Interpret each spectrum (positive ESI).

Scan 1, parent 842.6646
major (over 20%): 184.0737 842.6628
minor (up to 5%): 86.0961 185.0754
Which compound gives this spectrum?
Likely formula C48H92NO8P ([M+H]+, ion C48H93NO8P+). Likely class: Glycerophospholipids.

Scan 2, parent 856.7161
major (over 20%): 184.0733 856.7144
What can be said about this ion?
[M+H]+ of PC O-42:2, C50H98NO7P (rule-based lipid annotation). Only the total of carbons and double bonds is known.

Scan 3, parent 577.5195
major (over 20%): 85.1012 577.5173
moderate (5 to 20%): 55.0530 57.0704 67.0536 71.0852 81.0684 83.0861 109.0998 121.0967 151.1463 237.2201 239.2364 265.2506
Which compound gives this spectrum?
Composition C37H69O4+; not identified further. Likely class: Glycerolipids.

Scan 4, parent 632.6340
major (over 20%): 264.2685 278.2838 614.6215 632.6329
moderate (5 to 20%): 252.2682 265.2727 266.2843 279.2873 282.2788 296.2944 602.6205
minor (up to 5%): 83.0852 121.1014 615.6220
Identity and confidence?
Composition C42H82NO2+; not identified further.

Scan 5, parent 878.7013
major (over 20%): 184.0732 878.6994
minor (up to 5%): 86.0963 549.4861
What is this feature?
[M+H]+ of PC O-44:5, C52H96NO7P (rule-based lipid annotation).

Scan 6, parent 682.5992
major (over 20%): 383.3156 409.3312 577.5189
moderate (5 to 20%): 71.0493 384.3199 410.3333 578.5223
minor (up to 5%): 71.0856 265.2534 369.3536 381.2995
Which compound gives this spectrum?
Likely formula C41H76O6 ([M+NH4]+, ion C41H80NO6+). Likely class: Glycerolipids.

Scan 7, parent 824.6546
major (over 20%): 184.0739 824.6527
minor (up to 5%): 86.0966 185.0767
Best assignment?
Lipid PC O-40:4 (C48H90NO7P, [M+H]+); chains and positions are not fixed.

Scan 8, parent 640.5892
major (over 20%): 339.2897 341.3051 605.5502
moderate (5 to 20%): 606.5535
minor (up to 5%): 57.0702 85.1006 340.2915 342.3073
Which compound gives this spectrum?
Head-group and chain ions give diacylglycerol: DG 18:0_18:1, C39H74O5, [M+NH4]+. Double-bond positions are not determined.

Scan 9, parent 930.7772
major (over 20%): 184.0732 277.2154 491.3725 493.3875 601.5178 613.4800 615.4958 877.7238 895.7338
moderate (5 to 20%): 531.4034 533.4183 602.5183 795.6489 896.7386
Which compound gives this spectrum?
Level 4: C57H104NO8+.

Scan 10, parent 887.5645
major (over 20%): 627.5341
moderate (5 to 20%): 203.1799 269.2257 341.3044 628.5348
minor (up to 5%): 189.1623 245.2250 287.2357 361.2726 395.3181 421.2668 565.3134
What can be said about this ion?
Likely formula C47H83O13P ([M+H]+, ion C47H84O13P+).

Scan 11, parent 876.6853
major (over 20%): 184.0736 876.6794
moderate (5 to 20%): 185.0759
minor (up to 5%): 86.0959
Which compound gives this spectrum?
Level 3: PC O-44:6 | C52H94NO7P | [M+H]+.

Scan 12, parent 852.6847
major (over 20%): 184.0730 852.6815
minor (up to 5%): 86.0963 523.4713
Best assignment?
[M+H]+ of PC O-42:4, C50H94NO7P (rule-based lipid annotation). Only the total of carbons and double bonds is known.

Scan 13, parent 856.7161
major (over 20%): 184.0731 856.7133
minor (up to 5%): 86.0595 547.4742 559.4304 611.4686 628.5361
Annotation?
Level 3: PC O-42:2 | C50H98NO7P | [M+H]+. Only the total of carbons and double bonds is known.

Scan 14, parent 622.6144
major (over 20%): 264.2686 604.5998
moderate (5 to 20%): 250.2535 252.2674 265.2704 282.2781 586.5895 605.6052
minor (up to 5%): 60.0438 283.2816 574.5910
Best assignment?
Cer 18:1;O2/22:0, C40H79NO3, [M+H]+; ceramide by its class-specific fragments. Double-bond positions are not determined.

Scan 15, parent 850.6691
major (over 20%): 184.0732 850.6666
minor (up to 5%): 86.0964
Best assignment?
Lipid: PC O-42:5 (C50H92NO7P, [M+H]+). Only the total of carbons and double bonds is known.

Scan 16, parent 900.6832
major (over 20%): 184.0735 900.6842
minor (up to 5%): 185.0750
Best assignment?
Composition C54H95NO7P+; not identified further.

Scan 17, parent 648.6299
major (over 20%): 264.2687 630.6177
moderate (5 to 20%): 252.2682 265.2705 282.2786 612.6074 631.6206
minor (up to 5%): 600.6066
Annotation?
Fragments are those of a ceramide. Mass fits Cer 18:1;O2/24:1, C42H81NO3, as [M+H]+.

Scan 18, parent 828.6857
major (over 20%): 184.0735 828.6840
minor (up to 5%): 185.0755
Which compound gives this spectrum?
ether phosphatidylcholine; PC O-40:2; C48H94NO7P; [M+H]+. Only the total of carbons and double bonds is known.

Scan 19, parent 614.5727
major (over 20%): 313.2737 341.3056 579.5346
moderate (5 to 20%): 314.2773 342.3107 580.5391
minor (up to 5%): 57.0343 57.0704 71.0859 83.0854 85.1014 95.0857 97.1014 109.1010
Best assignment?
Head-group and chain ions give diacylglycerol: DG 16:0_18:0, C37H72O5, [M+NH4]+.

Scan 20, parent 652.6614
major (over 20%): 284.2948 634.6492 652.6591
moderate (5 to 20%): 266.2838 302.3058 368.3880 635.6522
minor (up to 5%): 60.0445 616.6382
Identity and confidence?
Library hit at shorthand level: Cer 42:0;O2 | C42H85NO3 | [M+H]+.

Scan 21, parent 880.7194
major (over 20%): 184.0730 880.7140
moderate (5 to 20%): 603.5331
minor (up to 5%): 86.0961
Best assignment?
ether phosphatidylcholine; PC O-44:4; C52H98NO7P; [M+H]+. Only the total of carbons and double bonds is known.

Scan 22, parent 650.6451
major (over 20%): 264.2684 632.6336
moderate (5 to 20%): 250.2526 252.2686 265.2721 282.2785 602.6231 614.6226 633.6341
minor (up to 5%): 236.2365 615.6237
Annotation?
Fragments are those of a ceramide. Mass fits Cer 18:1;O2/24:0, C42H83NO3, as [M+H]+.

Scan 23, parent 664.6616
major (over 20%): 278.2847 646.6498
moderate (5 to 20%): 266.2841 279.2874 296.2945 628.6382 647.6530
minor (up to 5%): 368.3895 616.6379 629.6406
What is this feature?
Likely formula C43H85NO3 ([M+H]+, ion C43H86NO3+).

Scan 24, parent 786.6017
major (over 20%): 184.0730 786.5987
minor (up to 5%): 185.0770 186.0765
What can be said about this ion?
[M+H]+ of PC 36:2, C44H84NO8P (rule-based lipid annotation). Only the total of carbons and double bonds is known.

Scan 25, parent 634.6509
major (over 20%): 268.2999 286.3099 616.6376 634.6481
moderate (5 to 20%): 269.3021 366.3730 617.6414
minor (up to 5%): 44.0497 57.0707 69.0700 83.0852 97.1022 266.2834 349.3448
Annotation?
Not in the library, but it fragments like Cer 42:1;O2 offset by -15.9949 = -O. Formula C42H83NO2, [M+H]+. Treat the relationship as a lead only.

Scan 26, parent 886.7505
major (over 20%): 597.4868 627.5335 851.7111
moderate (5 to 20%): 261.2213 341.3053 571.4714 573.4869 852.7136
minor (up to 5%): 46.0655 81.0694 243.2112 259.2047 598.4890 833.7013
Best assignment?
Likely formula C55H96O7 ([M+NH4]+, ion C55H100NO7+).

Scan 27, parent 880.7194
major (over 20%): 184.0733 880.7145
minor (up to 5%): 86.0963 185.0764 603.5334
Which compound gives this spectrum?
[M+H]+ of PC O-44:4, C52H98NO7P (rule-based lipid annotation). Only the total of carbons and double bonds is known.

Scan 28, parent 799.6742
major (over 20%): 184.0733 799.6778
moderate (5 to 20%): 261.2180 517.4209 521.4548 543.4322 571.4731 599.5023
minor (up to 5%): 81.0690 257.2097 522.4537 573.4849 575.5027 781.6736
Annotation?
Level 3: SM 41:2;O2 | C46H91N2O6P | [M+H]+.

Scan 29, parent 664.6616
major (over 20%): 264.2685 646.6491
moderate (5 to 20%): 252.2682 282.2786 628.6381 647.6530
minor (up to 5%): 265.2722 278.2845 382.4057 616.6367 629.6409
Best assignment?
ceramide; Cer 18:1;O2/25:0; C43H85NO3; [M+H]+.

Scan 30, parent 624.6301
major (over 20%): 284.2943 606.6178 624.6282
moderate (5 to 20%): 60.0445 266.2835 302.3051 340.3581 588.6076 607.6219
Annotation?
Lipid Cer 40:0;O2 (C40H81NO3, [M+H]+), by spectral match.

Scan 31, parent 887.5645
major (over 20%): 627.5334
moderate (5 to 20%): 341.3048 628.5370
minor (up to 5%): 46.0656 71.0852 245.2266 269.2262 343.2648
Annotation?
Likely formula C47H83O13P ([M+H]+, ion C47H84O13P+).

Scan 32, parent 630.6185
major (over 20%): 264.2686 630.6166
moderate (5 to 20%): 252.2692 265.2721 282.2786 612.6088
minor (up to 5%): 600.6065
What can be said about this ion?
Composition C42H80NO2+; not identified further.

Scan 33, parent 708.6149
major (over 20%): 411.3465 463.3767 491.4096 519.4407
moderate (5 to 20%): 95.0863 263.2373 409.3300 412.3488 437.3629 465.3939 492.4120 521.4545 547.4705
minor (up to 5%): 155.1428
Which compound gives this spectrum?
Lipid: TG 40:2 (C43H78O6, [M+NH4]+). Only the total of carbons and double bonds is known.

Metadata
Organism or sample type: Homo sapiens
Mass spectrometer: 6545 Q-TOF LC/MS
This injection: dose: 10 uL injection
Project: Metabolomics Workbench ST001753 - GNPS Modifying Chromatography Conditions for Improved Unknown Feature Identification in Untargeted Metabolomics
Tags: GNPS
Accession: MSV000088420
